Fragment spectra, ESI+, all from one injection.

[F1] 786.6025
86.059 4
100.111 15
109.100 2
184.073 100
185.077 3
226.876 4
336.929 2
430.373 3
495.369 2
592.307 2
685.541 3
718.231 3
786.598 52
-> Level 3: PC 36:2 | C44H84NO8P | [M+H]+.
Peak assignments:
- 86.059 = C4H8NO+
- 100.111 = C6H14N+
- 184.073 = C5H15NO4P+
- 786.598 = precursor

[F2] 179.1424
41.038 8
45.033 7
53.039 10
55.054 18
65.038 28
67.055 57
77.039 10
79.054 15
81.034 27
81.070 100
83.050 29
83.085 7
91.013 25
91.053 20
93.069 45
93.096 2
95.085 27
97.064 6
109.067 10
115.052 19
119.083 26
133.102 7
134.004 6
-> The ion is C12H19O+. (p = 1.00).
Candidates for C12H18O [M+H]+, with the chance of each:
- cyclododec-3-yn-1-one, O=C1CC#CCCCCCCCC1, p=0.10
- none of these, p=0.90
Peak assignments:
- 41.038 = C3H5+
- 45.033 = C2H5O+
- 53.039 = C4H5+
- 55.054 = C4H7+
- 65.038 = C5H5+
- 67.055 = C5H7+
- 77.039 = C6H5+
- 79.054 = C6H7+
- 81.034 = C5H5O+ (loss of C7H14)
- 81.070 = C6H9+ (loss of C6H10O)
- 83.050 = C5H7O+ (loss of C7H12)
- 83.085 = C6H11+ (loss of C6H8O)
- 93.069 = C7H9+ (loss of C5H10O)
- 95.085 = C7H11+ (loss of C5H8O)
- 97.064 = C6H9O+ (loss of C6H10)

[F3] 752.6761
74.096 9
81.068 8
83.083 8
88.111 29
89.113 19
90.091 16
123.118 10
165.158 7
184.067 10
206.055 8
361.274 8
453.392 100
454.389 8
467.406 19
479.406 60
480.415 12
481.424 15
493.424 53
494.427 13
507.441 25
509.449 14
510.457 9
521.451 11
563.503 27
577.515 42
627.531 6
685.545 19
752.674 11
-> The ion is C46H90NO6+. (p = 0.97).
Peak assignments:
- 361.274 = C23H37O3+
- 453.392 = C28H53O4+
- 454.389 = C27H52NO4+
- 481.424 = C30H57O4+
- 493.424 = C31H57O4+
- 507.441 = C32H59O4+
- 563.503 = C36H67O4+
- 752.674 = precursor

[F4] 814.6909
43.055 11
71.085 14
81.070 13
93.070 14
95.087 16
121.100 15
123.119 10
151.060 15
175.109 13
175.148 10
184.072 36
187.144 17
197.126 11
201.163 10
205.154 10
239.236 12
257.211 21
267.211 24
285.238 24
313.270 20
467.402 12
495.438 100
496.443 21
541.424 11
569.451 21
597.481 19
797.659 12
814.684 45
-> [M+NH4]+ of TG 48:5, C51H88O6 (rule-based lipid annotation).
Peak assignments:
- 43.055 = C3H7+
- 71.085 = C5H11+
- 81.070 = C6H9+
- 93.070 = C7H9+
- 151.060 = C5H11O5+
- 175.148 = C13H19+
- 201.163 = C15H21+
- 239.236 = C16H31O+
- 257.211 = C15H29O3+
- 267.211 = C20H27+
- 495.438 = C31H59O4+
- 541.424 = C35H57O4+
- 814.684 = precursor

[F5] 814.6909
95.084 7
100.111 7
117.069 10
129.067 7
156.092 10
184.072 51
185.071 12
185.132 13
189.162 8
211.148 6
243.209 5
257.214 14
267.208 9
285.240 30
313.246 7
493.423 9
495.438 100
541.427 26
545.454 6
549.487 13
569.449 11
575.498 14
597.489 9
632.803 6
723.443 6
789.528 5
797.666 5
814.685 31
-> Lipid: TG 48:5 (C51H88O6, [M+NH4]+). Only the total of carbons and double bonds is known.
Peak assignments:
- 100.111 = C6H14N+
- 117.069 = C9H9+
- 156.092 = C12H12+•
- 185.132 = C14H17+
- 211.148 = C16H19+
- 243.209 = C18H27+
- 257.214 = C18H27N+•
- 493.423 = C31H57O4+
- 495.438 = C31H59O4+
- 545.454 = C35H61O4+
- 549.487 = C35H65O4+
- 597.489 = C39H65O4+
- 797.666 = C51H89O6+ (loss of NH3)
- 814.685 = precursor

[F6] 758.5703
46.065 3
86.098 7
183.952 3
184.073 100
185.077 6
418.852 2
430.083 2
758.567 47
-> [M+H]+ of PC 34:2, C42H80NO8P (rule-based lipid annotation).
Peak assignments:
- 184.073 = C5H15NO4P+
- 758.567 = precursor

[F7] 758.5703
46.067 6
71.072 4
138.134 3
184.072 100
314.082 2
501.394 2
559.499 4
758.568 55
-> phosphatidylcholine; PC 34:2; C42H80NO8P; [M+H]+. Only the total of carbons and double bonds is known.
Peak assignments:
- 184.072 = C5H15NO4P+
- 758.568 = precursor

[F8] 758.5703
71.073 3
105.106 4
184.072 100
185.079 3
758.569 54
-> phosphatidylcholine; PC 34:2; C42H80NO8P; [M+H]+. Sum composition; the individual chains are not resolved.
Peak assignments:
- 184.072 = C9H12O4+•
- 758.569 = precursor

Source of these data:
Organism or sample type: Homo sapiens
Mass spectrometer: 6545 Q-TOF LC/MS
Dataset: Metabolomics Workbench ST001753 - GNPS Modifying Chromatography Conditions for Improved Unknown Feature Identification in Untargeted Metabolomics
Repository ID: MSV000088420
